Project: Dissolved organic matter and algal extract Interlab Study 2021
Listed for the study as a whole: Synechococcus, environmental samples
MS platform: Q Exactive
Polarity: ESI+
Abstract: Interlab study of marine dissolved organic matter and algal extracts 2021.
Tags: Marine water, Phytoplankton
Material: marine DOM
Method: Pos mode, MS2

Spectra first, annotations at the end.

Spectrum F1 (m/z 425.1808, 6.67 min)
83.0501   660 [C5H7O+]
95.0499   793 [C6H7O+]
107.0864   667 [C8H11+]
109.0655   705 [C7H9O+]
119.0863   662 [C9H11+]
121.0655   683 [C8H9O+]
135.0810   657
157.1013   679 [C12H13+]
173.0965   835 [C12H13O+]
201.0917   680 [C13H13O2+]
203.1068   704 [C13H15O2+]
213.0924   652 [C14H13O2+]
215.1074   657 [C14H15O2+]
227.1076   780 [C15H15O2+]
241.1230   940 [C16H17O2+]
245.1172   690
269.1182   793
273.1135   792 [C16H17O4+]
287.1290   887 [C17H19O4+]
301.1447   960 [C18H21O4+]
311.1288   655 [C19H19O4+]
315.1236   697 [C18H19O5+]
329.1398   986 [C19H21O5+]
347.1501   999 [C19H23O6+]
361.1661   782 [C20H25O6+]
375.1466   659 [C20H23O7+]
389.1575   942
407.1720   953 [C21H27O8+]
Spectrum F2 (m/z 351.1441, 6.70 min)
119.0862   523 [C9H11+]
145.1016   541
157.1016   624 [C12H13+]
159.1174   591 [C12H15+]
173.0965   553 [C12H13O+]
185.0967   554 [C13H13O+]
187.1123   548 [C13H15O+]
189.0914   566 [C12H13O2+]
199.1122   622 [C14H15O+]
203.1071   704 [C13H15O2+]
213.0919   620 [C14H13O2+]
217.1223   617 [C14H17O2+]
227.1075   647 [C15H15O2+]
229.1227   498 [C15H17O2+]
231.1017   731 [C14H15O3+]
245.1181   870 [C15H17O3+]
259.1338   526 [C16H19O3+]
273.1135   760 [C16H17O4+]
273.1492   604 [C17H21O3+]
287.1292   560 [C17H19O4+]
291.1248   611 [C16H19O5+]
305.1391   707 [C17H21O5+]
315.1599   495
319.1216   529
333.1345   715 [C18H21O6+]
333.1713   775
335.1497   495
351.1465   999 [C18H23O7+ precursor]
Spectrum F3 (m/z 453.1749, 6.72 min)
83.0501   889 [C5H7O+]
93.0707   746 [C7H9+]
95.0500   999 [C6H7O+]
95.0864   778 [C7H11+]
107.0863   727 [C8H11+]
109.0656   957 [C7H9O+]
119.0862   758 [C9H11+]
123.0810   810
135.0810   730
147.0810   709 [C10H11O+]
151.0759   674 [C9H11O2+]
173.0963   663 [C12H13O+]
177.0913   719 [C11H13O2+]
189.0917   730 [C12H13O2+]
211.1132   734 [C15H15O+]
215.1069   693 [C14H15O2+]
227.1082   806 [C15H15O2+]
241.1235   747 [C16H17O2+]
253.1240   664 [C17H17O2+]
255.1025   723 [C16H15O3+]
269.1185   713 [C17H17O3+]
287.1293   746 [C17H19O4+]
297.1134   809
315.1241   697 [C18H19O5+]
329.1399   789 [C19H21O5+]
357.1339   886 [C20H21O6+]
375.1428   820
421.1512   662 [C21H25O9+]
Spectrum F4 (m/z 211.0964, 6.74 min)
55.0189   98 [C3H3O+]
79.0552   98 [C6H7+]
81.0708   61 [C6H9+]
83.0500   104 [C5H7O+]
91.0550   75 [C7H7+]
95.0499   135 [C6H7O+]
95.0863   87 [C7H11+]
105.0706   125 [C8H9+]
107.0862   73 [C8H11+]
109.0654   144 [C7H9O+]
111.0447   202
119.0861   159 [C9H11+]
123.0810   216
133.0652   94
137.0602   65 [C8H9O2+]
137.0964   153 [C9H13O+]
147.0808   365 [C10H11O+]
151.0758   590 [C9H11O2+]
151.1120   75
165.0914   999 [C10H13O2+]
166.0950   85
169.0864   319
175.0758   97 [C11H11O2+]
179.0706   77
183.1021   117 [C10H15O3+]
193.0864   652 [C11H13O3+]
193.1223   68
211.0967   258 [C11H15O4+ precursor]
Spectrum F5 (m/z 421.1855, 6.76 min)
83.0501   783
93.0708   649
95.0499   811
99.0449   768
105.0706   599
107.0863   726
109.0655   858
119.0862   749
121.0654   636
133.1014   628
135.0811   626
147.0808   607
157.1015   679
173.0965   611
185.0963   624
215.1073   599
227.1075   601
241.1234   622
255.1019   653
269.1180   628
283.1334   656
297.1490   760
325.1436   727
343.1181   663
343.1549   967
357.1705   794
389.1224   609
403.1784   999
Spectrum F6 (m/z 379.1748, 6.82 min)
83.0501   513 [C5H7O+]
107.0864   533 [C8H11+]
109.0655   474 [C7H9O+]
157.1015   494 [C12H13+]
171.1173   503 [C13H15+]
173.0968   543 [C12H13O+]
185.0967   478 [C13H13O+]
199.1124   526 [C14H15O+]
213.0919   547 [C14H13O2+]
213.1275   493 [C15H17O+]
215.1073   549 [C14H15O2+]
227.1073   591 [C15H15O2+]
231.1020   479 [C14H15O3+]
241.1228   660 [C16H17O2+]
255.1388   668 [C17H19O2+]
259.1339   503 [C16H19O3+]
273.1134   619 [C16H17O4+]
273.1494   504 [C17H21O3+]
283.1337   525 [C18H19O3+]
287.1292   508 [C17H19O4+]
301.1082   547 [C17H17O5+]
301.1444   913 [C18H21O4+]
315.1601   744 [C19H23O4+]
319.1557   522 [C18H23O5+]
333.1708   585 [C19H25O5+]
343.1548   572 [C20H23O5+]
361.1659   999 [C20H25O6+]
379.1784   865 [C20H27O7+ precursor]
Spectrum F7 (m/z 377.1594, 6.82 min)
93.0708   364 [C7H9+]
95.0864   329 [C7H11+]
107.0863   349 [C8H11+]
109.0656   426 [C7H9O+]
119.0862   445 [C9H11+]
157.1015   363 [C12H13+]
171.1172   331 [C13H15+]
173.0965   349 [C12H13O+]
183.1174   366 [C14H15+]
185.0966   340 [C13H13O+]
187.1124   351 [C13H15O+]
211.1128   376 [C15H15O+]
215.1077   344 [C14H15O2+]
225.1284   364 [C16H17O+]
229.1228   377 [C15H17O2+]
239.1091   346
243.1391   368 [C16H19O2+]
253.1245   385 [C17H17O2+]
257.1187   466 [C16H17O3+]
271.1345   526 [C17H19O3+]
285.1504   365 [C18H21O3+]
299.1297   540 [C18H19O4+]
313.1445   369 [C19H21O4+]
317.1409   478 [C18H21O5+]
331.1558   523 [C19H23O5+]
359.1511   599 [C20H23O6+]
359.1888   342
377.1635   999 [C20H25O7+ precursor]
Spectrum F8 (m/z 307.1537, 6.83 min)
109.0655   321 [C7H9O+]
119.0860   341 [C9H11+]
121.1018   295
131.0860   294 [C10H11+]
133.1017   286
145.1017   354
157.1017   335 [C12H13+]
159.0810   366 [C11H11O+]
159.1172   425 [C12H15+]
161.0965   303 [C11H13O+]
173.0965   466 [C12H13O+]
187.0757   327 [C12H11O2+]
187.1123   512 [C13H15O+]
201.0913   444 [C13H13O2+]
201.1280   514 [C14H17O+]
215.1069   375 [C14H15O2+]
219.1019   311 [C13H15O3+]
229.0865   314 [C14H13O3+]
229.1231   488 [C15H17O2+]
243.1391   360 [C16H19O2+]
247.0951   370
247.1329   477
248.1293   464
261.1493   523 [C16H21O3+]
275.1010   389
276.1242   352
289.1441   595 [C17H21O4+]
307.1563   999 [C17H23O5+ precursor]
Spectrum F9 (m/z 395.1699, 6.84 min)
83.0500   521 [C5H7O+]
107.0863   564 [C8H11+]
109.0655   536 [C7H9O+]
119.0860   500 [C9H11+]
157.1015   525 [C12H13+]
173.0965   533 [C12H13O+]
187.1123   508 [C13H15O+]
189.0915   552 [C12H13O2+]
201.0914   552 [C13H13O2+]
211.1128   507 [C15H15O+]
215.1071   659 [C14H15O2+]
229.1230   706 [C15H17O2+]
243.1020   523 [C15H15O3+]
243.1384   610 [C16H19O2+]
257.1178   819 [C16H17O3+]
271.1334   847 [C17H19O3+]
275.1285   495 [C16H19O4+]
285.1131   504 [C17H17O4+]
289.1442   628 [C17H21O4+]
299.1284   801 [C18H19O4+]
303.1238   520 [C17H19O5+]
317.1391   999 [C18H21O5+]
331.1547   740 [C19H23O5+]
345.1342   614 [C19H21O6+]
359.1494   631 [C20H23O6+]
363.1468   509 [C19H23O7+]
377.1604   927 [C20H25O7+]
395.1721   779 [C20H27O8+ precursor]
Spectrum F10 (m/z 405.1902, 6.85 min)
81.0709   555 [C6H9+]
83.0502   641 [C5H7O+]
93.0708   662 [C7H9+]
105.0706   539 [C8H9+]
107.0863   632 [C8H11+]
109.0656   657 [C7H9O+]
119.0862   701 [C9H11+]
123.0811   585
135.0808   524
145.1016   547
157.1016   551 [C12H13+]
159.0812   586 [C11H11O+]
161.0967   551 [C11H13O+]
173.0961   545 [C12H13O+]
215.1066   521
239.1091   572
255.1395   529 [C17H19O2+]
267.1387   552 [C18H19O2+]
271.1340   522 [C17H19O3+]
285.1135   542 [C17H17O4+]
299.1288   621 [C18H19O4+]
299.1650   518 [C19H23O3+]
327.1243   581 [C19H19O5+]
327.1597   628 [C20H23O4+]
341.1755   537 [C21H25O4+]
387.1437   675
387.1827   777 [C22H27O6+]
405.1947   999 [C22H29O7+ precursor]
Spectrum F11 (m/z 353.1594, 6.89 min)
107.0862   626 [C8H11+]
109.0655   589 [C7H9O+]
119.0861   658 [C9H11+]
145.1015   659
159.0807   620 [C11H11O+]
159.1173   566 [C12H15+]
161.0964   562 [C11H13O+]
173.0965   739 [C12H13O+]
177.0915   559 [C11H13O2+]
187.1122   735 [C13H15O+]
189.0915   577 [C12H13O2+]
201.0915   735 [C13H13O2+]
203.1069   582 [C13H15O2+]
205.1225   590 [C13H17O2+]
215.1071   853 [C14H15O2+]
219.1020   603 [C13H15O3+]
229.1229   857 [C15H17O2+]
233.1172   637
247.1332   620 [C15H19O3+]
257.1179   665 [C16H17O3+]
261.1120   667
275.1285   999 [C16H19O4+]
289.1441   702 [C17H21O4+]
293.1395   678 [C16H21O5+]
303.1236   575 [C17H19O5+]
317.1390   702 [C18H21O5+]
335.1493   910 [C18H23O6+]
353.1593   729 [C18H25O7+ precursor]
Spectrum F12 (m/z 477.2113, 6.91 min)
81.0709   629 [C6H9+]
83.0501   928 [C5H7O+]
93.0707   713 [C7H9+]
95.0500   814 [C6H7O+]
95.0864   661 [C7H11+]
97.0657   666 [C6H9O+]
105.0706   539 [C8H9+]
107.0863   859 [C8H11+]
109.0657   999 [C7H9O+]
109.1020   581 [C8H13+]
119.0861   936 [C9H11+]
121.0655   625 [C8H9O+]
121.1019   597
123.0810   812
133.1017   666
135.0809   732
137.0603   610 [C8H9O2+]
145.1013   603
147.0811   663 [C10H11O+]
149.0604   541 [C9H9O2+]
151.0758   618 [C9H11O2+]
157.1019   539 [C12H13+]
159.0809   546 [C11H11O+]
161.0965   627 [C11H13O+]
167.0713   572 [C9H11O3+]
173.0963   578 [C12H13O+]
175.0758   582 [C11H11O2+]
203.1062   561
Spectrum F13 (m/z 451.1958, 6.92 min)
81.0710   769 [C6H9+]
83.0501   874 [C5H7O+]
93.0707   839 [C7H9+]
95.0499   792 [C6H7O+]
95.0865   792 [C7H11+]
105.0706   783 [C8H9+]
107.0862   964 [C8H11+]
109.0656   999 [C7H9O+]
119.0863   976 [C9H11+]
121.0654   728 [C8H9O+]
123.0813   845
135.0810   949
145.1017   844
159.0808   822 [C11H11O+]
173.0968   745 [C12H13O+]
189.0916   759 [C12H13O2+]
211.1132   731 [C15H15O+]
215.1072   890 [C14H15O2+]
227.1084   728 [C15H15O2+]
253.1245   769 [C17H17O2+]
313.1440   801 [C19H21O4+]
327.1595   921 [C20H23O4+]
341.1386   763 [C20H21O5+]
355.1551   852 [C21H23O5+]
373.1241   743
373.1702   797
387.1852   739
433.1899   813
Spectrum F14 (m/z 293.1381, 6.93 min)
59.0503   125 [C3H7O+]
69.0709   192 [C5H9+]
101.0605   999 [C5H9O2+]
107.0862   115 [C8H11+]
119.0862   142 [C9H11+]
133.1017   127
145.1017   216
159.0809   147 [C11H11O+]
159.1173   184 [C12H15+]
161.0965   113 [C11H13O+]
163.0757   113 [C10H11O2+]
173.0967   278 [C12H13O+]
187.0757   128 [C12H11O2+]
187.1124   283 [C13H15O+]
191.1070   137 [C12H15O2+]
201.0917   148 [C13H13O2+]
205.1229   167 [C13H17O2+]
215.1069   235 [C14H15O2+]
219.1007   134
229.1231   160 [C15H17O2+]
233.0794   128
233.1165   274
234.1125   115
247.1328   220
261.1142   126 [C15H17O4+]
262.1091   137
275.1297   219 [C16H19O4+]
293.1423   381 [C16H21O5+ precursor]
Spectrum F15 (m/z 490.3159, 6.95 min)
81.0345   40 [C5H5O+]
81.0709   56 [C6H9+]
83.0501   41 [C5H7O+]
93.0708   75 [C7H9+]
95.0500   48 [C6H7O+]
95.0864   45 [C7H11+]
105.0707   39
107.0862   44 [C8H11+]
109.0656   65 [C7H9O+]
110.0972   999 [C7H12N+]
111.1005   37
119.0863   48 [C9H11+]
121.0655   40 [C8H9O+]
123.0810   41
131.0861   32
133.1016   39
135.0808   41
137.0600   34
145.1018   37
149.0963   32
151.0758   43 [C9H11O2+]
161.0964   34
173.0964   31
189.0914   31
416.3170   84 [C26H42NO3+]
472.3072   291 [C28H42NO5+]
473.3118   51
490.3185   799 [C28H44NO6+ precursor]
Spectrum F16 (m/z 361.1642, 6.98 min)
81.0709   255 [C6H9+]
83.0501   247 [C5H7O+]
95.0499   240 [C6H7O+]
95.0863   244 [C7H11+]
107.0864   292 [C8H11+]
109.0655   326 [C7H9O+]
119.0862   299 [C9H11+]
121.1017   242
133.1018   245
145.1014   259
157.1016   271 [C12H13+]
163.0761   245 [C10H11O2+]
173.0966   272 [C12H13O+]
183.1170   248 [C14H15+]
185.0965   228 [C13H13O+]
199.1126   253 [C14H15O+]
213.0924   237 [C14H13O2+]
213.1276   251 [C15H17O+]
227.1079   286 [C15H15O2+]
241.1239   349 [C16H17O2+]
255.1396   461 [C17H19O2+]
269.1541   316 [C18H21O2+]
283.1334   282 [C18H19O3+]
297.1487   335 [C19H21O3+]
301.1448   420 [C18H21O4+]
315.1600   527 [C19H23O4+]
343.1547   568 [C20H23O5+]
361.1664   999 [C20H25O6+ precursor]
Spectrum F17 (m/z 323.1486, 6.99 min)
107.0863   525 [C8H11+]
109.0655   507 [C7H9O+]
119.0860   552 [C9H11+]
121.0655   640 [C8H9O+]
133.1017   514
145.1017   501
157.1016   609 [C12H13+]
159.1174   525 [C12H15+]
161.0965   512 [C11H13O+]
173.1328   459 [C13H17+]
175.0757   482 [C11H11O2+]
175.1121   552 [C12H15O+]
189.0915   588 [C12H13O2+]
189.1278   443 [C13H17O+]
199.1125   502 [C14H15O+]
203.1071   820 [C13H15O2+]
217.0870   503 [C13H13O3+]
217.1228   870 [C14H17O2+]
231.1017   520
231.1378   468
235.1326   436
245.1176   961 [C15H17O3+]
259.1345   640 [C16H19O3+]
263.1278   639
277.1453   607 [C16H21O4+]
305.1400   977 [C17H21O5+]
305.1763   439
323.1522   999 [C17H23O6+ precursor]
Spectrum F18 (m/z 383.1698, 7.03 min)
83.0501   599 [C5H7O+]
107.0863   561 [C8H11+]
109.0655   636 [C7H9O+]
119.0862   627 [C9H11+]
135.0809   607
145.1015   599
161.0965   647 [C11H13O+]
171.1174   595 [C13H15+]
173.0966   700 [C12H13O+]
185.0967   589 [C13H13O+]
187.1123   587 [C13H15O+]
189.0916   598 [C12H13O2+]
199.1123   724 [C14H15O+]
201.0918   599 [C13H13O2+]
203.1074   667 [C13H15O2+]
217.0867   699 [C13H13O3+]
217.1229   692 [C14H17O2+]
227.1077   644
231.1022   669 [C14H15O3+]
245.1176   879 [C15H17O3+]
259.1346   809 [C16H19O3+]
273.1138   721 [C16H17O4+]
287.1295   999 [C17H19O4+]
305.1399   932 [C17H21O5+]
319.1555   564 [C18H23O5+]
333.1353   894 [C18H21O6+]
347.1504   725 [C19H23O6+]
365.1604   867 [C19H25O7+]
Spectrum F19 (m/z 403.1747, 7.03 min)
83.0500   546 [C5H7O+]
93.0706   514 [C7H9+]
95.0500   509 [C6H7O+]
95.0864   469 [C7H11+]
97.0656   515 [C6H9O+]
99.0449   545 [C5H7O2+]
105.0706   576 [C8H9+]
107.0863   744 [C8H11+]
109.0657   583 [C7H9O+]
111.0449   501 [C6H7O2+]
119.0860   566 [C9H11+]
123.0811   585
125.0603   452 [C7H9O2+]
133.1017   475
135.0809   519
137.0602   478 [C8H9O2+]
145.1018   459
147.0809   475 [C10H11O+]
159.0807   481 [C11H11O+]
161.0965   506 [C11H13O+]
163.0756   484 [C10H11O2+]
173.0965   510 [C12H13O+]
189.0912   489 [C12H13O2+]
297.1487   473 [C19H21O3+]
343.1580   484
357.1709   484 [C21H25O5+]
385.1636   623
403.1771   999 [C22H27O7+ precursor]
Spectrum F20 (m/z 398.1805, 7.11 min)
83.0500   612 [C5H7O+]
104.1078   999
107.0862   557 [C8H11+]
109.0655   577 [C7H9O+]
123.0809   555
171.1170   556 [C13H15+]
173.0964   689 [C12H13O+]
189.0916   593 [C12H13O2+]
201.0917   600 [C13H13O2+]
203.1073   615 [C13H15O2+]
215.1067   662 [C14H15O2+]
217.0865   521 [C13H13O3+]
217.1223   522
229.1227   581 [C15H17O2+]
231.1018   588 [C14H15O3+]
243.1022   602
257.1182   622 [C16H17O3+]
261.1119   670
275.1288   701 [C16H19O4+]
289.1078   660 [C16H17O5+]
303.1234   912 [C17H19O5+]
321.1340   743 [C17H21O6+]
331.1177   549
335.1499   704 [C18H23O6+]
349.1289   742 [C18H21O7+]
363.1440   953
363.1817   524
381.1512   862
Spectrum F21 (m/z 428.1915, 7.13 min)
83.0501   675 [C5H7O+]
95.0500   773 [C6H7O+]
107.0862   676 [C8H11+]
109.0656   772 [C7H9O+]
119.0861   710 [C9H11+]
121.0655   590 [C8H9O+]
121.1017   592
133.1017   624
145.1018   669
157.1016   617 [C12H13+]
159.0809   594 [C11H11O+]
167.0713   593 [C9H11O3+]
173.0967   685 [C12H13O+]
201.0919   667 [C13H13O2+]
203.1070   686 [C13H15O2+]
215.1073   675 [C14H15O2+]
231.1011   705
245.1175   606 [C15H17O3+]
273.1128   818
301.1077   631 [C17H17O5+]
319.1188   712 [C17H19O6+]
333.1339   999 [C18H21O6+]
351.1447   647 [C18H23O7+]
361.1284   679 [C19H21O7+]
365.1606   710 [C19H25O7+]
379.1385   760
393.1524   948
411.1626   668
Spectrum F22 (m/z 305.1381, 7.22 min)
107.0862   345 [C8H11+]
109.0655   328 [C7H9O+]
119.0861   341 [C9H11+]
143.0860   339 [C11H11+]
145.1016   397
157.1015   557 [C12H13+]
159.1174   367 [C12H15+]
171.1170   610 [C13H15+]
173.0966   329 [C12H13O+]
185.0966   490 [C13H13O+]
185.1331   330 [C14H17+]
189.0914   315 [C12H13O2+]
199.1125   580 [C14H15O+]
203.1073   414 [C13H15O2+]
213.0919   330 [C14H13O2+]
213.1280   327 [C15H17O+]
217.1227   468 [C14H17O2+]
227.1078   487 [C15H15O2+]
231.1007   351
231.1373   315
241.1233   322 [C16H17O2+]
245.1183   677 [C15H17O3+]
245.1546   409
259.1342   580 [C16H19O3+]
259.1701   394
287.1293   477 [C17H19O4+]
287.1651   573
305.1412   999 [C17H21O5+ precursor]

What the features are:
F1 (425.1808): Composition C21H29O9+; not identified further.
F2 (351.1441): Composition C18H23O7+; not identified further.
F3 (453.1749): Ion C22H29O10+, likely [M+H]+ of C22H28O10; structure open.
F4 (211.0964): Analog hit: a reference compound | CC(C(=O)O)=C1CCC2(C)CCC(=O)C(C)C2C1=O | [M+H]+ | delta -54.0470 | -C4H6. (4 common, 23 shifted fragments) Likely C11H14O4, observed as [M+H]+. The scaffold is a hypothesis.
F5 (421.1855): Unassigned.
F6 (379.1748): Ion C20H27O7+, likely [M+H]+ of C20H26O7; structure open.
F7 (377.1594): Composition C20H25O7+; not identified further.
F8 (307.1537): Composition C17H23O5+; not identified further.
F9 (395.1699): Composition C20H27O8+; not identified further.
F10 (405.1902): Composition C22H29O7+; not identified further.
F11 (353.1594): Ion C18H25O7+, likely [M+H]+ of C18H24O7; structure open.
F12 (477.2113): Composition C25H33O9+; not identified further.
F13 (451.1958): Composition C23H31O9+; not identified further.
F14 (293.1381): Composition C16H21O5+; not identified further.
F15 (490.3159): Composition C28H44NO6+; not identified further.
F16 (361.1642): Composition C20H25O6+; not identified further.
F17 (323.1486): Ion C17H23O6+, likely [M+H]+ of C17H22O6; structure open.
F18 (383.1698): Ion C19H27O8+, likely [M+H]+ of C19H26O8; structure open.
F19 (403.1747): Composition C22H27O7+; not identified further.
F20 (398.1805): Composition C19H28NO8+; not identified further.
F21 (428.1915): Ion C20H30NO9+, likely [M+NH4]+ of C20H26O9; structure open.
F22 (305.1381): Composition C17H21O5+; not identified further.
